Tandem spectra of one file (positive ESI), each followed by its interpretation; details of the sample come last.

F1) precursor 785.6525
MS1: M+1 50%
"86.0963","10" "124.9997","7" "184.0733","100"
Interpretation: [M+H]+ of SM 40:2;O2, C45H89N2O6P (rule-based lipid annotation). RT = 8.0 min CE 35.
Annotated peaks: m/z 86.0963 C5H12N+; m/z 124.9997 C2H6O4P+; m/z 184.0733 C5H15NO4P+

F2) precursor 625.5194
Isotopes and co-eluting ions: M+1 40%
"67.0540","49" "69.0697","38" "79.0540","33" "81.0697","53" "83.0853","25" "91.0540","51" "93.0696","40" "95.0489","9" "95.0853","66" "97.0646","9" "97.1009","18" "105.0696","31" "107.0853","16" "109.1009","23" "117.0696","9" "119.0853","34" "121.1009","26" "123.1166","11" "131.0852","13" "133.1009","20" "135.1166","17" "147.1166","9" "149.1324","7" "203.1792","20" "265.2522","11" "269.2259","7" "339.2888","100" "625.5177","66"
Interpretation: Likely formula C41H70O5 ([M+H-H2O]+, ion C41H69O4+). Likely class: Glycerolipids. RT = 8.5 min CE 35.
Annotated peaks: m/z 67.0540 C5H7+; m/z 69.0697 C5H9+; m/z 79.0540 C6H7+; m/z 81.0697 C6H9+; m/z 83.0853 C6H11+; m/z 91.0540 C7H7+; m/z 93.0696 C7H9+; m/z 95.0489 C6H7O+; m/z 95.0853 C7H11+; m/z 97.0646 C6H9O+; m/z 97.1009 C7H13+; m/z 105.0696 C8H9+; m/z 107.0853 C8H11+; m/z 109.1009 C8H13+; m/z 117.0696 C9H9+; m/z 119.0853 C9H11+; m/z 121.1009 C9H13+; m/z 123.1166 C9H15+; m/z 131.0852 C10H11+; m/z 133.1009 C10H13+; m/z 135.1166 C10H15+; m/z 147.1166 C11H15+; m/z 149.1324 C11H17+; m/z 203.1792 C15H23+; m/z 265.2522 C18H33O+; m/z 269.2259 C20H29+; m/z 339.2888 C21H39O3+; m/z 625.5177 C41H69O4+ precursor

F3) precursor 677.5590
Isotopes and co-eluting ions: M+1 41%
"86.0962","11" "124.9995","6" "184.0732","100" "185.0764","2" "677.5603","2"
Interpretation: [M+H]+ of SM 32:0;O2, C37H77N2O6P (rule-based lipid annotation). Sum composition; the individual chains are not resolved. RT = 8.0 min CE 35.
Annotated peaks: m/z 86.0962 C5H12N+; m/z 124.9995 C2H6O4P+; m/z 184.0732 C5H15NO4P+; m/z 677.5603 C37H78N2O6P+ precursor

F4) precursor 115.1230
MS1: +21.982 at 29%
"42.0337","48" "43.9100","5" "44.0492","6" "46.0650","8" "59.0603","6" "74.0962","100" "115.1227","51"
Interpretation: Composition C6H15N2+; not identified further. Likely class: Organonitrogen compounds. RT = 8.2 min CE 35.
Annotated peaks: m/z 42.0337 C2H4N+ (C4H11N lost); m/z 44.0492 C2H6N+ (C4H9N lost); m/z 46.0650 C2H8N+ (C4H7N lost); m/z 59.0603 C2H7N2+ (C4H8 lost); m/z 74.0962 C4H12N+ (C2H3N lost); m/z 115.1227 C6H15N2+ precursor

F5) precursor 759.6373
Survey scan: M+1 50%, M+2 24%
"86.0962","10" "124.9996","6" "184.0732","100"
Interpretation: Lipid: SM 38:1;O2 (C43H87N2O6P, [M+H]+). RT = 8.0 min CE 35.
Annotated peaks: m/z 86.0962 C5H12N+; m/z 124.9996 C2H6O4P+; m/z 184.0732 C5H15NO4P+

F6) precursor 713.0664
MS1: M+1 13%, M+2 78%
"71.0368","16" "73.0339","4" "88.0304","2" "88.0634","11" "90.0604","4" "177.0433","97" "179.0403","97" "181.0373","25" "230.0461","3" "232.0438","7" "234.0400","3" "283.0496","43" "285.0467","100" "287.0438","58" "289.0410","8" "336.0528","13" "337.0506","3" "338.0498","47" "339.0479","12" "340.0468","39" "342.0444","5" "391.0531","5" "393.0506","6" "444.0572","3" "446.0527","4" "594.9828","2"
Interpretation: Unassigned. RT = 8.6 min CE 35.

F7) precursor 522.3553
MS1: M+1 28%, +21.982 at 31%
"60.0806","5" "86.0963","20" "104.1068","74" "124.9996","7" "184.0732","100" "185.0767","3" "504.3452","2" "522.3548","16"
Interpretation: [M+H]+ of LPC 18:1, C26H52NO7P (rule-based lipid annotation). The chain is known only by its carbons and double bonds. RT = 8.3 min CE 35.
Annotated peaks: m/z 60.0806 C3H10N+; m/z 86.0963 C5H12N+; m/z 104.1068 C5H14NO+; m/z 124.9996 C2H6O4P+; m/z 184.0732 C5H15NO4P+; m/z 522.3548 C26H53NO7P+ precursor

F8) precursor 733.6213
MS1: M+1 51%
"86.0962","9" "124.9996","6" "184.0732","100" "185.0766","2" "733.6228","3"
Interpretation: SM 36:0;O2, C41H85N2O6P, [M+H]+; sphingomyelin by its class-specific fragments. RT = 8.0 min CE 35.
Annotated peaks: m/z 86.0962 C5H12N+; m/z 124.9996 C2H6O4P+; m/z 184.0732 C5H15NO4P+; m/z 733.6228 C41H86N2O6P+ precursor

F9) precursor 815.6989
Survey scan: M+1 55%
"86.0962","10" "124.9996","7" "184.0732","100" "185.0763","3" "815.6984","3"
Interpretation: [M+H]+ of SM 42:1;O2, C47H95N2O6P (rule-based lipid annotation). RT = 7.9 min CE 35.
Annotated peaks: m/z 86.0962 C5H12N+; m/z 124.9996 C2H6O4P+; m/z 184.0732 C5H15NO4P+; m/z 815.6984 C47H96N2O6P+ precursor

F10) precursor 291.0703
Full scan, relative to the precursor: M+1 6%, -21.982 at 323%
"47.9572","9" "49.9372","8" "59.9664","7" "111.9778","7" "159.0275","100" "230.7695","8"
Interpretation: Composition C10H12N4NaO5+; not identified further. Another ion of the same compound would help confirm this. RT = 8.6 min CE 35.
Annotated peaks: m/z 159.0275 C5H4N4NaO+ (C5H8O4 lost)

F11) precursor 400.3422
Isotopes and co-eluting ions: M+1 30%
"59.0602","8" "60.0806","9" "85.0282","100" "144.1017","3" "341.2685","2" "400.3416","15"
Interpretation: Composition C23H46NO4+; not identified further. Likely class: Fatty Acyls. RT = 7.9 min CE 35.
Annotated peaks: m/z 60.0806 C3H10N+; m/z 85.0282 C4H5O2+; m/z 400.3416 C23H46NO4+ precursor

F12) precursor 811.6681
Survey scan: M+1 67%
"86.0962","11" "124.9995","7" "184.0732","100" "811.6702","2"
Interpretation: [M+H]+ of SM 42:3;O2, C47H91N2O6P (rule-based lipid annotation). RT = 8.0 min CE 35.
Annotated peaks: m/z 86.0962 C5H12N+; m/z 124.9995 C2H6O4P+; m/z 184.0732 C5H15NO4P+; m/z 811.6702 C47H92N2O6P+ precursor

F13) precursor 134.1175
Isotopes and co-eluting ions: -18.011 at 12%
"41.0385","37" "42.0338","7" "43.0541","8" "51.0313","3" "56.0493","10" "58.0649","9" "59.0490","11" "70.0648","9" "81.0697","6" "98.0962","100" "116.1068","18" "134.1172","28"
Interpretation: Level 2: Diisopropanolamine | C6H15NO2 | [M+H]+ | CC(O)CNCC(C)O. RT = 8.5 min CE 35.
Annotated peaks: m/z 41.0385 C3H5+ (C3H11NO2 lost); m/z 42.0338 C2H4N+ (C4H12O2 lost); m/z 43.0541 C3H7+ (C3H9NO2 lost); m/z 56.0493 C3H6N+ (C3H10O2 lost); m/z 58.0649 C3H8N+ (C3H8O2 lost); m/z 59.0490 C3H7O+ (C3H9NO lost); m/z 70.0648 C4H8N+ (C2H8O2 lost); m/z 81.0697 C6H9+ (2 H2O + NH3 lost); m/z 98.0962 C6H12N+ (2 H2O lost); m/z 116.1068 C6H14NO+ (H2O lost); m/z 134.1172 C6H16NO2+ precursor

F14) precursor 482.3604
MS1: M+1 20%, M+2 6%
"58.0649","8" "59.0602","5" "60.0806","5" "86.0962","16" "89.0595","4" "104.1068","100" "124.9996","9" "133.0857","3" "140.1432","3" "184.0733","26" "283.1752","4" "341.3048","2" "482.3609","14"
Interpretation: Lipid LPC O-16:0 (C24H52NO6P, [M+H]+), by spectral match. Branching and the place of the chain on the backbone are not determined. Belongs to ether lysophosphatidylcholine. RT = 8.4 min CE 35.
Annotated peaks: m/z 60.0806 C3H10N+; m/z 86.0962 C5H12N+; m/z 104.1068 C5H14NO+; m/z 124.9996 C2H6O4P+; m/z 184.0733 C5H15NO4P+; m/z 482.3609 C24H53NO6P+ precursor

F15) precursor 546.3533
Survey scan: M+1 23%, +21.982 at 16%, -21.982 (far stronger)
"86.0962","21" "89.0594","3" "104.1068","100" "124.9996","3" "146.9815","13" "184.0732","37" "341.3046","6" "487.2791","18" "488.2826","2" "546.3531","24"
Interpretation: [M+Na]+ of C26H54NO7P. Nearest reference: LPC 18:0; the fit is partial. Belongs to lysophosphatidylcholine. RT = 8.3 min CE 35.
Annotated peaks: m/z 86.0962 C5H12N+; m/z 104.1068 C5H14NO+; m/z 146.9815 C2H5NaO4P+; m/z 341.3046 C21H41O3+; m/z 487.2791 C23H45NaO7P+ (C3H9N lost); m/z 546.3531 C26H54NNaO7P+ precursor

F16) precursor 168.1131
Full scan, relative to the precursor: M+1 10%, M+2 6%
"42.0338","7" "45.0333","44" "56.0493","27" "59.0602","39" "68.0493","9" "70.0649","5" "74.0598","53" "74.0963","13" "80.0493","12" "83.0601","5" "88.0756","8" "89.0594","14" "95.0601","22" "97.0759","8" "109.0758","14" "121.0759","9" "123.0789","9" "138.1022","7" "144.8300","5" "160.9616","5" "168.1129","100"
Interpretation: Composition C8H14N3O+; not identified further. RT = 8.8 min CE 35.
Annotated peaks: m/z 42.0338 C2H4N+ (C6H10N2O lost); m/z 45.0333 C2H5O+ (C6H9N3 lost); m/z 56.0493 C3H6N+ (C5H8N2O lost); m/z 59.0602 C2H7N2+ (C6H7NO lost); m/z 68.0493 C4H6N+ (C4H8N2O lost); m/z 70.0649 C4H8N+ (C4H6N2O lost); m/z 74.0598 C3H8NO+ (C5H6N2 lost); m/z 74.0963 C4H12N+ (C4H2N2O lost); m/z 80.0493 C5H6N+ (C3H8N2O lost); m/z 83.0601 C4H7N2+ (C4H7NO lost); m/z 88.0756 C4H10NO+ (C4H4N2 lost); m/z 95.0601 C5H7N2+ (C3H7NO lost); m/z 97.0759 C5H9N2+ (C3H5NO lost); m/z 109.0758 C6H9N2+ (C2H5NO lost); m/z 121.0759 C7H9N2+ (CH5NO lost); m/z 123.0789 C6H9N3+•; m/z 138.1022 C7H12N3+ (CH2O lost); m/z 168.1129 C8H14N3O+ precursor

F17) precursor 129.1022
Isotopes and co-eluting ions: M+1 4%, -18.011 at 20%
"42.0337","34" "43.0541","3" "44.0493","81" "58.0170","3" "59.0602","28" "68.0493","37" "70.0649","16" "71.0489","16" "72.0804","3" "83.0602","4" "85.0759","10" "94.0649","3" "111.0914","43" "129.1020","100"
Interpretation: Likely formula C6H12N2O ([M+H]+, ion C6H13N2O+). RT = 8.6 min CE 35.
Annotated peaks: m/z 42.0337 C2H4N+ (C4H9NO lost); m/z 44.0493 C2H6N+ (C4H7NO lost); m/z 59.0602 C2H7N2+ (C4H6O lost); m/z 68.0493 C4H6N+ (C2H7NO lost); m/z 70.0649 C4H8N+ (C2H5NO lost); m/z 71.0489 C4H7O+ (C2H6N2 lost); m/z 72.0804 C4H10N+ (C2H3NO lost); m/z 83.0602 C4H7N2+ (C2H6O lost); m/z 85.0759 C4H9N2+ (C2H4O lost); m/z 94.0649 C6H8N+ (H2O + NH3 lost); m/z 111.0914 C6H11N2+ (H2O lost); m/z 129.1020 C6H13N2O+ precursor
Chance of each structure for C6H12N2O [M+H]+: CC1=NC(C)CC(O)N1 (in silico): 0.10; N-ethenyl-2-hydroxy-N'-methylpropanimidamide, C=CNC(=NC)C(C)O: 0.04; none of these: 0.86

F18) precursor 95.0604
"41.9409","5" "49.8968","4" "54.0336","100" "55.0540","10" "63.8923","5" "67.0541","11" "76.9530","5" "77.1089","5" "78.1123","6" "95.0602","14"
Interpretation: Composition C5H7N2+; not identified further. Possibly formed in the source. RT = 8.1 min CE 35.
Annotated peaks: m/z 54.0336 C3H4N+ (C2H3N lost); m/z 55.0540 C4H7+ (CN2 lost); m/z 95.0602 C5H7N2+ precursor

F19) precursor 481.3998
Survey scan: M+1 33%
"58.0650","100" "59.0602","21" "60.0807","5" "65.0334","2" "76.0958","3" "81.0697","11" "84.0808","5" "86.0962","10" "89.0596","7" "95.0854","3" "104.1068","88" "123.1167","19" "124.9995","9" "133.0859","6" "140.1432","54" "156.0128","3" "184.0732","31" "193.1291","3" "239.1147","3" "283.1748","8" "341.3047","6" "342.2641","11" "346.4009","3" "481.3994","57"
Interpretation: Best formula C28H52N2O4 as [M+H]+; not identified further. RT = 8.4 min CE 35.
Annotated peaks: m/z 58.0650 C3H8N+; m/z 59.0602 C2H7N2+; m/z 60.0807 C3H10N+; m/z 81.0697 C6H9+; m/z 84.0808 C5H10N+; m/z 86.0962 C5H12N+; m/z 104.1068 C5H14NO+; m/z 123.1167 C9H15+; m/z 140.1432 C9H18N+; m/z 184.0732 C9H12O4+•; m/z 341.3047 C21H41O3+ (C7H12N2O lost); m/z 342.2641 C19H36NO4+ (C9H17N lost); m/z 481.3994 C28H53N2O4+ precursor

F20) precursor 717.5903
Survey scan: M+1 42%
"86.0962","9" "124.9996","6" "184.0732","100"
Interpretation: sphingomyelin; SM 35:1;O2; C40H81N2O6P; [M+H]+. Sum composition; the individual chains are not resolved. RT = 8.0 min CE 35.
Annotated peaks: m/z 86.0962 C5H12N+; m/z 124.9996 C2H6O4P+; m/z 184.0732 C5H15NO4P+

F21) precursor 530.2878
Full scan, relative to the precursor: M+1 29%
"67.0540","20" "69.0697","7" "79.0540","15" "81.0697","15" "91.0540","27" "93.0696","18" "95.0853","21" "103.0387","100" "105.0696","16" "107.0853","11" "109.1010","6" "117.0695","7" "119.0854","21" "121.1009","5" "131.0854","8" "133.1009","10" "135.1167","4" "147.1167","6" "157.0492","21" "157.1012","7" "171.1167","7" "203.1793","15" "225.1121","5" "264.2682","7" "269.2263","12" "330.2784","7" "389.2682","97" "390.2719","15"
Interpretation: Composition C26H45NO8P+; not identified further. Likely class: Glycerophospholipids. RT = 8.0 min CE 35.
Annotated peaks: m/z 67.0540 C5H7+; m/z 69.0697 C5H9+; m/z 79.0540 C6H7+; m/z 81.0697 C6H9+; m/z 91.0540 C7H7+; m/z 93.0696 C7H9+; m/z 95.0853 C7H11+; m/z 103.0387 C4H7O3+; m/z 105.0696 C8H9+; m/z 107.0853 C8H11+; m/z 109.1010 C8H13+; m/z 117.0695 C9H9+; m/z 119.0854 C9H11+; m/z 121.1009 C9H13+; m/z 131.0854 C10H11+; m/z 133.1009 C10H13+; m/z 135.1167 C10H15+; m/z 147.1167 C11H15+; m/z 157.0492 C7H9O4+; m/z 157.1012 C12H13+; m/z 171.1167 C13H15+; m/z 203.1793 C15H23+; m/z 225.1121 C12H17O4+; m/z 264.2682 C18H34N+; m/z 269.2263 C20H29+; m/z 330.2784 C22H36NO+; m/z 389.2682 C24H37O4+ (C2H8NO4P lost)

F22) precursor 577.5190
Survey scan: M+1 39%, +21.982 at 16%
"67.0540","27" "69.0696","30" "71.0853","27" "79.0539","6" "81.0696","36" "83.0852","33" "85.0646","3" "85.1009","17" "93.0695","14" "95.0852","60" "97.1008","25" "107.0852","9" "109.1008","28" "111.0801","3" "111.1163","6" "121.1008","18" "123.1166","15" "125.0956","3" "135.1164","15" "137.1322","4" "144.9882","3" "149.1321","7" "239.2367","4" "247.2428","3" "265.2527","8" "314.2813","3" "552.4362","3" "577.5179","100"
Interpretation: Best ion formula, uncertain: C37H69O4+. RT = 8.6 min CE 35.
Annotated peaks: m/z 67.0540 C5H7+; m/z 69.0696 C5H9+; m/z 71.0853 C5H11+; m/z 79.0539 C6H7+; m/z 81.0696 C6H9+; m/z 83.0852 C6H11+; m/z 85.0646 C5H9O+; m/z 85.1009 C6H13+; m/z 93.0695 C7H9+; m/z 95.0852 C7H11+; m/z 97.1008 C7H13+; m/z 107.0852 C8H11+; m/z 109.1008 C8H13+; m/z 111.0801 C7H11O+; m/z 111.1163 C8H15+; m/z 121.1008 C9H13+; m/z 123.1166 C9H15+; m/z 125.0956 C8H13O+; m/z 135.1164 C10H15+; m/z 137.1322 C10H17+; m/z 149.1321 C11H17+; m/z 239.2367 C16H31O+; m/z 265.2527 C18H33O+; m/z 577.5179 C37H69O4+ precursor

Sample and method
Organism or sample type: Homo sapiens
Instrument: Thermo Orbitrap Fusion Lumos Tribrid
Method: HILIC positive mode
Material: CAR-T cells
Treatment: rapamycin (mTOR inhibitor)
Health: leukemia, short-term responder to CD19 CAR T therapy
Sample metadata: outcome: Short term responders
Data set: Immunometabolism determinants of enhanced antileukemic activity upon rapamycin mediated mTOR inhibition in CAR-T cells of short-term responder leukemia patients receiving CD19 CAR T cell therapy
